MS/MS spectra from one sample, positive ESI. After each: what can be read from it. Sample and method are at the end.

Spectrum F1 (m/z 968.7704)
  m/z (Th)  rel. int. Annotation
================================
  203.1794          1  C15H23+
  269.2277          1  C20H29+
  311.2368          1 C22H31O+
  337.2733          4 C21H37O3+
  621.4884          1 C41H65O4+
  623.5009         20 C41H67O4+
  647.5008         20 C43H67O4+
  649.5121          1
  671.5004          4 C45H67O4+
  951.7361          6
  968.7645        100 precursor
Call: The ion is C63H102NO6+. Likely class: Glycerolipids. (p = 1.00). RT 9.8 min.

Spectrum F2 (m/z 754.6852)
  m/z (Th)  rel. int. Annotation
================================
  453.3918          5 C28H53O4+
  467.4067         19 C29H55O4+
  481.4241         32 C30H57O4+
  495.4391         23 C31H59O4+
  509.4548         16 C32H61O4+
  523.4681          4
  537.4852         32 C34H65O4+
  551.5023          3 C35H67O4+
  565.5178         11 C36H69O4+ (C10H23NO2 lost)
  754.6898        100 precursor
Call: Ion formula probably C46H92NO6+. RT 9.9 min.

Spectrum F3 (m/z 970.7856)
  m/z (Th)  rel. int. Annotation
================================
  203.1780          1
  269.2260          1  C20H29+
  287.2361          1 C20H31O+
  311.2356          1 C22H31O+
  339.2879          4 C21H39O3+
  623.5011          3 C41H67O4+
  625.5151         23 C41H69O4+
  649.5161         20 C43H69O4+
  671.4997          5 C45H67O4+
  953.7511          6
  970.7780        100 precursor
Call: Precursor ion composition C63H104NO6+; no structure assigned. RT 10.0 min.

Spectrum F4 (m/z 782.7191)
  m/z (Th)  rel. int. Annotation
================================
  184.0732          6
  481.4237         10 C30H57O4+
  495.4378         31 C31H59O4+
  509.4537         38 C32H61O4+
  523.4685         19 C33H63O4+
  537.4857         21 C34H65O4+
  551.4977          4
  565.5148         33
  782.7186        100 precursor
Call: triacylglycerol; TG 45:0; C48H92O6; [M+NH4]+. Only the total of carbons and double bonds is known. RT 10.2 min.

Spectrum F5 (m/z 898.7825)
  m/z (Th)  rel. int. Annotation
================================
  261.2205          6 C18H29O+
  263.2358          9 C18H31O+
  265.2515          5 C18H33O+
  337.2724          5 C21H37O3+
  339.2885          8 C21H39O3+
  575.5007          8 C37H67O4+
  599.4979         92
  601.5132        100
  603.5272         40
  625.5156          7 C41H69O4+
  863.7444         16 C57H99O5+ (H2O + NH3 lost)
  881.7511         97
  895.9041          5
  898.7778        100 precursor
Call: Precursor ion composition C57H104NO6+; no structure assigned. RT 10.2 min.

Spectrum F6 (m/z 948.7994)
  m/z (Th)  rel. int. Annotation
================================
  116.1440          2  C7H18N+
  311.2371          2 C22H31O+
  341.3042          2 C21H41O3+
  603.5336         32 C39H71O4+
  627.5322         11 C41H71O4+
  647.5014          7 C43H67O4+
  649.5176          7 C43H69O4+
  651.5322          5 C43H71O4+
  931.7729          7 C61H103O6+ (NH3 lost)
  948.7977        100 precursor
Call: [M+NH4]+ of TG 58:8, C61H102O6 (rule-based lipid annotation). RT 10.3 min.

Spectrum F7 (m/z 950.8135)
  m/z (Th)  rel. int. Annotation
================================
  313.2528          1 C22H33O+
  339.2892          1 C21H39O3+
  575.4996          3 C37H67O4+
  577.5076          1
  601.5151          7 C39H69O4+
  603.5309         10 C39H71O4+
  625.5144          1
  627.5301          1
  629.5442          5
  649.5161          2 C43H69O4+
  651.5305         20 C43H71O4+
  653.5472          9 C43H73O4+
  677.5459          3 C45H73O4+
  915.7758          1 C61H103O5+ (H2O + NH3 lost)
  933.7860         15 C61H105O6+ (NH3 lost)
  950.8099        100 precursor
Call: Lipid: TG 58:7 (C61H104O6, [M+NH4]+). Only the total of carbons and double bonds is known. RT 10.3 min.

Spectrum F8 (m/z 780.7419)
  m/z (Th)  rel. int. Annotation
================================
  481.4582         53 C31H61O3+
  495.4378         11 C31H59O4+
  507.4754         45 C33H63O3+
  509.4954          7 C33H65O3+
  521.4562         13
  535.5074          8 C35H67O3+
  563.5380        100 C37H71O3+
  591.5709          4 C39H75O3+ (C10H23NO2 lost)
  763.7119         21
  780.7424         64 precursor
Call: C49H98NO5+; most likely C49H94O5 as [M+NH4]+. No structure assigned. Likely class: Glycerolipids. (p = 0.94). RT 10.4 min.

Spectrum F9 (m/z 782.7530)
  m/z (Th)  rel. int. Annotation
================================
  184.0730         23
  481.4591         16 C31H61O3+
  495.4391         15
  509.4898         68 C33H65O3+
  523.4708         11
  537.5231         24 C35H69O3+
  565.5538        100 C37H73O3+
  765.7246         16
  782.7563         40 precursor
Call: Ion formula probably C49H100NO5+. RT 10.7 min.

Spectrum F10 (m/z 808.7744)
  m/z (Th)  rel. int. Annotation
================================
  184.0734         10 C9H12O4+•
  313.2741          5 C19H37O3+
  369.3543          5
  370.3536          4
  507.4733         18
  509.4897         88 C33H65O3+
  521.4537         19
  523.4731          8 C33H63O4+
  535.5075         59 C35H67O3+
  537.5231         38 C35H69O3+
  549.4894         17
  551.4994          4
  563.5386         49 C37H71O3+
  565.5472         10
  565.5680          4
  591.5711         77 C39H75O3+
  619.5991          4 C41H79O3+ (C10H23NO2 lost)
  748.5618         22
  749.5147          6
  791.7501         26 C51H99O5+ (NH3 lost)
  808.7735        100 precursor
Call: C51H102NO5+; most likely C51H98O5 as [M+NH4]+. No structure assigned. Likely class: Glycerolipids. (p = 0.99). RT 10.7 min.

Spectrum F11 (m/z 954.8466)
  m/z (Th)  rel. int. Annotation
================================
  297.2568          1  C22H33+
  315.2682          2 C22H35O+
  339.2891          1 C21H39O3+
  341.3047          1 C21H41O3+
  579.5279          1
  597.4864          1 C39H65O4+
  599.5023          1 C39H67O4+
  603.5306          1 C39H71O4+
  605.5474         14 C39H73O4+
  607.5612          1
  625.5164          1 C41H69O4+
  627.5307          1 C41H71O4+
  631.5637          2 C41H75O4+
  633.5786          6 C41H77O4+
  653.5483         15 C43H73O4+
  655.5634         12 C43H75O4+
  657.5803          2 C43H77O4+
  659.5943          2 C43H79O4+
  681.5782          1 C45H77O4+
  919.8051          1 C61H107O5+ (H2O + NH3 lost)
  937.8181         14 C61H109O6+ (NH3 lost)
  954.8438        100 precursor
Call: Lipid: TG 58:5 (C61H108O6, [M+NH4]+). RT 10.7 min.

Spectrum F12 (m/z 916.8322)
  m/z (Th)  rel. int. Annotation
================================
  264.2673          3 C18H34N+
  575.4920          1
  591.5377          2 C38H71O4+
  593.5475          2 C38H73O4+
  601.5167          4 C39H69O4+
  603.5320         18 C39H71O4+
  605.5496          2 C39H73O4+
  612.8815          1
  614.6167          3
  615.5276          7
  617.5484         29 C40H73O4+
  619.5616         10
  629.5489          2 C41H73O4+
  643.5663          4 C42H75O4+
  857.7473          1
  858.7433          2
  898.8856         18
  899.7999          4
  916.8283        100 precursor
Call: triacylglycerol; TG 55:3; C58H106O6; [M+NH4]+. Only the total of carbons and double bonds is known. RT 10.8 min.

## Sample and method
Method: positive mode
Run type: pooled QC
Project: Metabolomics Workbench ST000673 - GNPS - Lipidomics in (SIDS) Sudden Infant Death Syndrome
